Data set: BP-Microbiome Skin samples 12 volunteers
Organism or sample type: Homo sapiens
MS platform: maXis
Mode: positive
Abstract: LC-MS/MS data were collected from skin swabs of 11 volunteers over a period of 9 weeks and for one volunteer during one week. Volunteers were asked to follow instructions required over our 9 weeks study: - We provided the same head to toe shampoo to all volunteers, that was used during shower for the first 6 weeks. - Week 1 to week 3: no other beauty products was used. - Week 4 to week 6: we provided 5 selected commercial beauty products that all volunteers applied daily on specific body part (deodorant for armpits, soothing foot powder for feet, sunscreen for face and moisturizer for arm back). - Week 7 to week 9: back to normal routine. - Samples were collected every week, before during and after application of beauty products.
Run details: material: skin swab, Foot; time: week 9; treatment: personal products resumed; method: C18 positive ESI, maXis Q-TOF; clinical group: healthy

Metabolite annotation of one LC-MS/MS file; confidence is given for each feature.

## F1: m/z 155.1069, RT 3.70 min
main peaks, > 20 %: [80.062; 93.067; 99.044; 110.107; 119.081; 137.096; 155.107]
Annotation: Likely formula C9H14O2 ([M+H]+, ion C9H15O2+). Confidence 0.97.
Peak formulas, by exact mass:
- 99.044 = C5H7O2+ (loss of C4H8)
- 137.096 = C9H13O+ (loss of H2O)
- 155.107 = C9H15O2+ precursor
Chance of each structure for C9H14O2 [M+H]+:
- 5-pentyl-3H-furan-2-one, CCCCCC1=CCC(=O)O1, p=0.35
- 2-methyl-1-oxaspiro[4.4]nonan-9-one, CC1CCC2(CCCC2=O)O1, p=0.05
- 1,7-dioxaspiro[5.5]undec-4-ene, C1=CC2(CCCCO2)OCC1, p=0.04
- not listed, p=0.56

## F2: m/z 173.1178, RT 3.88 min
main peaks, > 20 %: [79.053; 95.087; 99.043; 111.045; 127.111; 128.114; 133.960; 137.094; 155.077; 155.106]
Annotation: Likely formula C9H16O3 ([M+H]+, ion C9H17O3+). Confidence 0.90.
Peak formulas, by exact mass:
- 79.053 = C6H7+ (loss of C3H10O3)
- 99.043 = C5H7O2+ (loss of C4H10O)
- 111.045 = C6H7O2+ (loss of C3H10O)
- 127.111 = C8H15O+ (loss of CH2O2)
- 155.106 = C9H15O2+ (loss of H2O)
Chance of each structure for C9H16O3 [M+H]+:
- 4-oxononanoic acid, CCCCCC(=O)CCC(=O)O, p=0.05
- 7-methyl-4-oxo-octanoic acid, CC(C)CCC(=O)CCC(=O)O, p=0.04
- 7-methyl-6-oxo-octanoic acid, CC(C)C(=O)CCCCC(=O)O, p=0.03
- not listed, p=0.88

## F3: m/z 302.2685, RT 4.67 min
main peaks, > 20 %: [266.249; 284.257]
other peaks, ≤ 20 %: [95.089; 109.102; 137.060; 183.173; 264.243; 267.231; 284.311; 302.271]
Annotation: Ion formula C17H36NO3+; adduct and structure open. Confidence 0.93.
Peak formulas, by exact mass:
- 109.102 = C8H13+
- 183.173 = C12H23O+
- 266.249 = C17H32NO+ (loss of 2 H2O)
- 267.231 = C17H31O2+ (loss of H2O + NH3)
- 284.257 = C17H34NO2+ (loss of H2O)
- 302.271 = C17H36NO3+ precursor

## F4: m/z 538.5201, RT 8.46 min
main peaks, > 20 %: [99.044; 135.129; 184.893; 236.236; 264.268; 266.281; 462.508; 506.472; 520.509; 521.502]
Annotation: [M+H]+ of Cer 34:1;O2, C34H67NO3 (rule-based lipid annotation). Only the total of carbons and double bonds is known.
Peak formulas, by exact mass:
- 99.044 = C5H7O2+
- 236.236 = C16H30N+
- 264.268 = C18H34N+
- 520.509 = C34H66NO2+ (loss of H2O)
